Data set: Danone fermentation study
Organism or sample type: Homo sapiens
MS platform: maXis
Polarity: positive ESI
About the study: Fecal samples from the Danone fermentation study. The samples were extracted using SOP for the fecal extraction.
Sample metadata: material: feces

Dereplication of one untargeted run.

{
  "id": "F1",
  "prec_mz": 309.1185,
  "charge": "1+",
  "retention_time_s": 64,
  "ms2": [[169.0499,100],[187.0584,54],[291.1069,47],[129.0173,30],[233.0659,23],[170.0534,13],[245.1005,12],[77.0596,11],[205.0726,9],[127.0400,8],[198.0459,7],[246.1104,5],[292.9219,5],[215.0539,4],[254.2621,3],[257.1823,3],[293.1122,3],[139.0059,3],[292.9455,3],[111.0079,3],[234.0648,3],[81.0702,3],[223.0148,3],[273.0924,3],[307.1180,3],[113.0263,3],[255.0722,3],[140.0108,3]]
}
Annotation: Likely formula C12H20O9 ([M+H]+, ion C12H21O9+). Likely class: Carboxylic acids and derivatives.
Peaks:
77.0596: C3H9O2+
129.0173: C5H5O4+
169.0499: C8H9O4+
233.0659: C9H13O7+
245.1005: C11H17O6+
291.1069: C12H19O8+

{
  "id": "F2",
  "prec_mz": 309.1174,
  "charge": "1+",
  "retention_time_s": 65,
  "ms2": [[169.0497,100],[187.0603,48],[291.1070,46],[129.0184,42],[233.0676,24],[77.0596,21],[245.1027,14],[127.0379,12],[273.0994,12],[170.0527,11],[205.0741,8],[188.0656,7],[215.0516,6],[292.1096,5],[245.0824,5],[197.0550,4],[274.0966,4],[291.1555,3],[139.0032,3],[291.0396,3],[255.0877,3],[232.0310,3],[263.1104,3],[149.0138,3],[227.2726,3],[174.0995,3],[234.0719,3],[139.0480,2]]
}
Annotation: Likely formula C12H20O9 ([M+H]+, ion C12H21O9+). Likely class: Carboxylic acids and derivatives.
Peaks:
77.0596: C3H9O2+
127.0379: C6H7O3+
129.0184: C5H5O4+
169.0497: C8H9O4+
187.0603: C8H11O5+
291.1070: C12H19O8+

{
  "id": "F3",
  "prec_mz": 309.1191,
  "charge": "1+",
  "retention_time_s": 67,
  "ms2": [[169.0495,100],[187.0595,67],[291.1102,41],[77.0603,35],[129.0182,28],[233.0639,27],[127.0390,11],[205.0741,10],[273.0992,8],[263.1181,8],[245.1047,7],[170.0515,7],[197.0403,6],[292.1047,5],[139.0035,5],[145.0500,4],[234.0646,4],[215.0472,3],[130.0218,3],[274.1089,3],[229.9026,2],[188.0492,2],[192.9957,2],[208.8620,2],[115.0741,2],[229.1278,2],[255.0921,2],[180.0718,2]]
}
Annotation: Likely formula C12H20O9 ([M+H]+, ion C12H21O9+). Likely class: Carboxylic acids and derivatives.
Peaks:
77.0603: C3H9O2+
127.0390: C6H7O3+
129.0182: C5H5O4+
169.0495: C8H9O4+
187.0595: C8H11O5+
233.0639: C9H13O7+

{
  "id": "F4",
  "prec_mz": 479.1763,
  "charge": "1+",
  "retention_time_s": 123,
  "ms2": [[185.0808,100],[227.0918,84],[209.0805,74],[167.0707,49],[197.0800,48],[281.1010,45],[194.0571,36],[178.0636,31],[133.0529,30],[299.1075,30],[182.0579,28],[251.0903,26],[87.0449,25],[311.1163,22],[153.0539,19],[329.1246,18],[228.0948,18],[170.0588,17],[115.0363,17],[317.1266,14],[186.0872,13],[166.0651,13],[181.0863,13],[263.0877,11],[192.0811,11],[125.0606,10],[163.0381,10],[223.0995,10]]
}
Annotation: [M+H]+ of C20H30O13. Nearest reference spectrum Kelampayoside A, COc1cc(OC2OC(COC3OCC(O)(CO)C3O)C(O)C(O)C2O)cc(OC)c1OC; the fit is partial, so an isomer is as likely. Ambiguous: 2-[(3,4,5-trihydroxyoxan-2-yl)oxymethyl]-6-(3,4,5-trimethoxyphenoxy)oxane-3,4,5-triol (COc1cc(OC2OC(COC3OCC(O)C(O)C3O)C(O)C(O)C2O)cc(OC)c1OC) fits too. Belongs to Organic oxygen compounds > Organooxygen compounds.
Peaks:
153.0539: C8H9O3+
163.0381: C9H7O3+
167.0707: C9H11O3+
181.0863: C10H13O3+
185.0808: C9H13O4+
194.0571: C10H10O4+•
197.0800: C10H13O4+
209.0805: C11H13O4+
227.0918: C11H15O5+
251.0903: C13H15O5+
281.1010: C14H17O6+

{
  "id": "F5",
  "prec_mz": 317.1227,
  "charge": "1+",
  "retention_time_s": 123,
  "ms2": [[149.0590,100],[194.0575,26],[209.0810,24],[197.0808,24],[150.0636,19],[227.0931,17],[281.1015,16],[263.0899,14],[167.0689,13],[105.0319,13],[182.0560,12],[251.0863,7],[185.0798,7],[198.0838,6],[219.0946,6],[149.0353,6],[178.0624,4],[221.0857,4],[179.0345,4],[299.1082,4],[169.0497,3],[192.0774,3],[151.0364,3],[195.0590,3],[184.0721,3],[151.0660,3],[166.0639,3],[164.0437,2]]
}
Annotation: The ion is C14H21O8+. May be an in-source fragment.
Peaks:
149.0590: C9H9O2+
167.0689: C9H11O3+
182.0560: C9H10O4+•
185.0798: C9H13O4+
194.0575: C10H10O4+•
197.0808: C10H13O4+
209.0810: C11H13O4+
263.0899: C14H15O5+
281.1015: C14H17O6+

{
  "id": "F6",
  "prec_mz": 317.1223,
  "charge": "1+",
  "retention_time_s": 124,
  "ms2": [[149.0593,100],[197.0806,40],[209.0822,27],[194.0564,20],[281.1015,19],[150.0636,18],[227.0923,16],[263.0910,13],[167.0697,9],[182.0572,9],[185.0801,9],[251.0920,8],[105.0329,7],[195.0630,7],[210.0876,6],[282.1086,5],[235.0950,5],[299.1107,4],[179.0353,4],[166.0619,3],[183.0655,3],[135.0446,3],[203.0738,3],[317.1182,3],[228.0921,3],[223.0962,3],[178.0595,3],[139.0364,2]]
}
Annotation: The ion is C14H21O8+. May be an in-source fragment.
Peaks:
105.0329: C7H5O+
149.0593: C9H9O2+
167.0697: C9H11O3+
185.0801: C9H13O4+
194.0564: C10H10O4+•
197.0806: C10H13O4+
235.0950: C13H15O4+
251.0920: C13H15O5+
263.0910: C14H15O5+
281.1015: C14H17O6+
299.1107: C14H19O7+

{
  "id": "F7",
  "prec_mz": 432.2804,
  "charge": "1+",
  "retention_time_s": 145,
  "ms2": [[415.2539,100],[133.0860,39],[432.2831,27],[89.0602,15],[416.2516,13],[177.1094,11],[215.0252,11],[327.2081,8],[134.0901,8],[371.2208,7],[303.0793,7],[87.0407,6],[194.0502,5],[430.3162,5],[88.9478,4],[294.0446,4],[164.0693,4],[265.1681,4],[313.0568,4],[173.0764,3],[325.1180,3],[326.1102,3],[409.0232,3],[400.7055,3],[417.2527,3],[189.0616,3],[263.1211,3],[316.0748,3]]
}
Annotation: The ion is C18H42NO10+. Another ion of the same compound would help confirm this.
Peaks:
89.0602: C4H9O2+
133.0860: C6H13O3+
415.2539: C18H39O10+
432.2831: precursor

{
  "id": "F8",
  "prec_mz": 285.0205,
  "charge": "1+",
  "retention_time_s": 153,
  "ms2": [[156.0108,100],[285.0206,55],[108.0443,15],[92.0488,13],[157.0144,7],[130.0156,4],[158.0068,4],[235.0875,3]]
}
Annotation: Neutral formula C10H9ClN4O2S ([M+H]+); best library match Sulfachloropyridazine, SMILES S(=O)(=O)(Nc1ccc(Cl)nn1)c1ccc(N)cc1. Could also be Sulfaclozine (Nc1ccc(S(=O)(=O)Nc2cncc(Cl)n2)cc1). (Benzenoids / Benzene and substituted derivatives).
Peaks:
92.0488: C6H6N+
108.0443: C6H6NO+
130.0156: C4H5ClN3+
156.0108: C6H6NO2S+
285.0206: precursor

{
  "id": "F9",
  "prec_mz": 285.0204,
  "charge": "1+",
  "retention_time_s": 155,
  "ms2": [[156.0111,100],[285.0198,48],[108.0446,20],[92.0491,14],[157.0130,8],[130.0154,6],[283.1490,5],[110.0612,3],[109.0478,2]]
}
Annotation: Sulfachloropyridazine, Nc1ccc(S(=O)(=O)Nc2ccc(Cl)nn2)cc1; C10H9ClN4O2S, [M+H]+. No standard was run. Likely class: Benzene and substituted derivatives.
Structure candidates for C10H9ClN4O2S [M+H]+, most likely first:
Sulfachloropyridazine, Nc1ccc(S(=O)(=O)Nc2ccc(Cl)nn2)cc1 0.91
Sulfaclozine, Nc1ccc(S(=O)(=O)Nc2cncc(Cl)n2)cc1 0.04
other 0.05
Peaks:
92.0491: C6H6N+
108.0446: C6H6NO+
130.0154: C4H5ClN3+
156.0111: C6H6NO2S+
285.0198: precursor

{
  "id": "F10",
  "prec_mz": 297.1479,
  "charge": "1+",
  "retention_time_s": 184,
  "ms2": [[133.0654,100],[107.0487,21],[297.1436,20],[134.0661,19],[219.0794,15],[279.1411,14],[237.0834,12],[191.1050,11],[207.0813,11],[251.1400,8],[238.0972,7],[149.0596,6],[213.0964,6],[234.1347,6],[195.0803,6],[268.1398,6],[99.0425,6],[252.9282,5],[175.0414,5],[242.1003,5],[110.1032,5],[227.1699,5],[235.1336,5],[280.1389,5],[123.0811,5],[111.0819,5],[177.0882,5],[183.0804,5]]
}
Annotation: The ion is C19H21O3+.
Peaks:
107.0487: C7H7O+
133.0654: C9H9O+
149.0596: C9H9O2+
183.0804: C13H11O+
191.1050: C12H15O2+
195.0803: C14H11O+
219.0794: C16H11O+

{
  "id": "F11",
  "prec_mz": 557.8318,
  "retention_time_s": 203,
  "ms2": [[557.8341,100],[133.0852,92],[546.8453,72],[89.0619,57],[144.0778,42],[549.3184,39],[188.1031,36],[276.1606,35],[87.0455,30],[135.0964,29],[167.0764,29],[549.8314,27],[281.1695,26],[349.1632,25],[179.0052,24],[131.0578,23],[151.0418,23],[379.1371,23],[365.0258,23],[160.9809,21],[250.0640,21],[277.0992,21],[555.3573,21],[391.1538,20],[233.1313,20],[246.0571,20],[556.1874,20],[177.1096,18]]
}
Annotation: Not annotated.

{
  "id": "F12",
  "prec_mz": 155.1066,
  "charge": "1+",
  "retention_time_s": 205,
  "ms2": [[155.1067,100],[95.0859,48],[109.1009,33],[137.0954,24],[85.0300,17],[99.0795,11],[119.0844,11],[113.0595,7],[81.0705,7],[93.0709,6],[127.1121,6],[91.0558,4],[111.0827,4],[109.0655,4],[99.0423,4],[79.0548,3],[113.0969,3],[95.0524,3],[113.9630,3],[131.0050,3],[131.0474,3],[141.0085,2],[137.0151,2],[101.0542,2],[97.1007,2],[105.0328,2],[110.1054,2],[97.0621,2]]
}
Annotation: Likely formula C9H14O2 ([M+H]+, ion C9H15O2+).
Structure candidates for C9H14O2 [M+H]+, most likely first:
5-pent-1-enyloxolan-2-one, CCCC=CC1CCC(=O)O1 0.14
5-(3-methylbut-1-enyl)oxolan-2-one, CC(C)C=CC1CCC(=O)O1 0.04
other 0.82
Peaks:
79.0548: C6H7+
81.0705: C6H9+
95.0859: C7H11+
97.1007: C7H13+
99.0795: C6H11O+
109.1009: C8H13+
113.0595: C6H9O2+
119.0844: C9H11+
127.1121: C8H15O+
137.0954: C9H13O+
155.1067: precursor
